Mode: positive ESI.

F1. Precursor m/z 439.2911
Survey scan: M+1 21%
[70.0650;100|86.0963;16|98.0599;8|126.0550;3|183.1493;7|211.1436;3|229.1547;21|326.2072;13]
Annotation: Ion C22H39N4O5+, likely [M+H]+ of C22H38N4O5; structure open. Likely class: Polypeptides. RT = 0.9 min Energy setting: 50.
Peak formulas, by exact mass: 70.0650 C4H8N+; 86.0963 C5H12N+; 98.0599 C5H8NO+; 183.1493 C10H19N2O+; 229.1547 C11H21N2O3+; 326.2072 C16H28N3O4+
Candidates for C22H38N4O5 [M+H]+, with the chance of each: CC(C)CC(N)C(=O)N1CCCC1C(=O)N1CCCC1C(=O)NC(CC(C)C)C(=O)O (0.04); CCC(C)C(NC(=O)C1CCCN1C(=O)C1CCCN1C(=O)C(N)CC(C)C)C(=O)O (in silico) (0.04); CCC(C)C(N)C(=O)N1CCCC1C(=O)N1CCCC1C(=O)NC(C(=O)O)C(C)CC (in silico) (0.03); CCC(C)C(N)C(=O)N1CCCC1C(=O)N1CCCC1C(=O)NC(CC(C)C)C(=O)O (in silico) (0.03); other (0.86)

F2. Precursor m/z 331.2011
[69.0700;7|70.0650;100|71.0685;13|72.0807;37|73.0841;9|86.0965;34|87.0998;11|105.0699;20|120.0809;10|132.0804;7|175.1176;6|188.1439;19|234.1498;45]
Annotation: Composition C19H27N2O3+; not identified further. Likely class: Carboxylic acids and derivatives. RT = 0.9 min Energy setting: 50.
Peak formulas, by exact mass: 69.0700 C5H9+; 70.0650 C4H8N+; 72.0807 C4H10N+; 86.0965 C5H12N+; 105.0699 C8H9+; 120.0809 C8H10N+; 132.0804 C9H10N+; 188.1439 C13H18N+

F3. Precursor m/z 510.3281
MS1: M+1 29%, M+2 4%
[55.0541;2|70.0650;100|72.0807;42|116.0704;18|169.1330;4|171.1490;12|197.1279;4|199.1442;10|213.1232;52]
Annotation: Composition C25H44N5O6+; not identified further. Likely class: Polypeptides. RT = 0.9 min Energy setting: 50.
Peak formulas, by exact mass: 70.0650 C4H8N+; 72.0807 C4H10N+; 116.0704 C5H10NO2+; 171.1490 C9H19N2O+; 197.1279 C10H17N2O2+; 199.1442 C10H19N2O2+; 213.1232 C10H17N2O3+

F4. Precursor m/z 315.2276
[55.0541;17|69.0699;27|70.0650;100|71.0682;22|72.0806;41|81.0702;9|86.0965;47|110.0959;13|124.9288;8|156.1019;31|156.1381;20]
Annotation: Ion C16H31N2O4+, likely [M+H]+ of C16H30N2O4; structure open. Likely class: Carboxylic acids and derivatives. RT = 0.9 min Energy setting: 50.
Peak formulas, by exact mass: 55.0541 C4H7+; 69.0699 C5H9+; 70.0650 C4H8N+; 72.0806 C4H10N+; 81.0702 C6H9+; 86.0965 C5H12N+; 110.0959 C7H12N+; 156.1019 C8H14NO2+; 156.1381 C9H18NO+

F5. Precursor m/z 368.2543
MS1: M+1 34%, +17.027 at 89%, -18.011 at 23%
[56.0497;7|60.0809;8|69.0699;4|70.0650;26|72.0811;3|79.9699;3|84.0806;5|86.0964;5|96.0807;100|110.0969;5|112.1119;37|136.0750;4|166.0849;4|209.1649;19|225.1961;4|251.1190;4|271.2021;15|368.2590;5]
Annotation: Ion C19H34N3O4+, likely [M+H]+ of C19H33N3O4; structure open. Likely class: Carboxylic acids and derivatives. RT = 0.8 min Energy setting: 50.
Peak formulas, by exact mass: 56.0497 C3H6N+; 60.0809 C3H10N+; 69.0699 C5H9+; 70.0650 C4H8N+; 84.0806 C5H10N+; 86.0964 C5H12N+; 96.0807 C6H10N+; 110.0969 C7H12N+; 112.1119 C7H14N+; 209.1649 C12H21N2O+; 271.2021 C14H27N2O3+ (C5H7NO lost)

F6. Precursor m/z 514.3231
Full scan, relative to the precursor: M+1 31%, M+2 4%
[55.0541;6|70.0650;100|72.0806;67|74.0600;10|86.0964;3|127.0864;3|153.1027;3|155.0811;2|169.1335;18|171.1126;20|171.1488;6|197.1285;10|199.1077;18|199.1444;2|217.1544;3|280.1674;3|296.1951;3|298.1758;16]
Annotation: Ion C24H44N5O7+, likely [M+H]+ of C24H43N5O7; structure open. Likely class: Polypeptides. RT = 0.9 min Energy setting: 50.
Peak formulas, by exact mass: 55.0541 C4H7+; 70.0650 C4H8N+; 72.0806 C4H10N+; 74.0600 C3H8NO+; 169.1335 C9H17N2O+; 171.1126 C8H15N2O2+; 171.1488 C9H19N2O+; 197.1285 C10H17N2O2+; 199.1077 C9H15N2O3+; 298.1758 C14H24N3O4+
Candidates for C24H43N5O7 [M+H]+, with the chance of each: CC(C)C(NC(=O)C(NC(=O)C(NC(=O)C1CCCN1C(=O)C(N)C(C)O)C(C)C)C(C)C)C(=O)O (in silico) (0.22); other (0.78)

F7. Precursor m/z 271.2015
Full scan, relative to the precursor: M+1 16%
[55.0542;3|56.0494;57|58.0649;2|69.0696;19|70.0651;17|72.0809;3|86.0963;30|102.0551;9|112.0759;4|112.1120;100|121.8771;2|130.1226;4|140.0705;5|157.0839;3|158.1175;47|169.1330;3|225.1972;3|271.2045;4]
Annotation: Ion C14H27N2O3+, likely [M+H]+ of C14H26N2O3; structure open. Likely class: Carboxylic acids and derivatives. RT = 0.8 min Energy setting: 50.
Peak formulas, by exact mass: 56.0494 C3H6N+; 69.0696 C5H9+; 70.0651 C4H8N+; 86.0963 C5H12N+; 102.0551 C4H8NO2+; 112.1120 C7H14N+; 130.1226 C7H16NO+; 140.0705 C7H10NO2+; 158.1175 C8H16NO2+; 271.2045 C14H27N2O3+ (precursor)

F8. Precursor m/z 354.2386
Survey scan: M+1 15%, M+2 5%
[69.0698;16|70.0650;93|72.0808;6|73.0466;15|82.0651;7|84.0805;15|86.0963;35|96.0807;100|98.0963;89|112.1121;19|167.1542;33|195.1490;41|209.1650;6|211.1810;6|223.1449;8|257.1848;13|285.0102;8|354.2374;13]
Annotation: Ion C18H32N3O4+, likely [M+H]+ of C18H31N3O4; structure open. RT = 0.8 min Energy setting: 50.
Peak formulas, by exact mass: 69.0698 C5H9+; 70.0650 C4H8N+; 72.0808 C4H10N+; 82.0651 C5H8N+; 84.0805 C5H10N+; 86.0963 C5H12N+; 96.0807 C6H10N+; 98.0963 C6H12N+; 112.1121 C7H14N+; 167.1542 C10H19N2+; 195.1490 C11H19N2O+; 209.1650 C12H21N2O+; 211.1810 C12H23N2O+; 257.1848 C13H25N2O3+ (C5H7NO lost); 354.2374 C18H32N3O4+ (precursor)

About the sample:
Acquired on: Thermo Orbitrap Exploris 240
Run type: pooled QC
Run details: material: Bacterial cells
Project: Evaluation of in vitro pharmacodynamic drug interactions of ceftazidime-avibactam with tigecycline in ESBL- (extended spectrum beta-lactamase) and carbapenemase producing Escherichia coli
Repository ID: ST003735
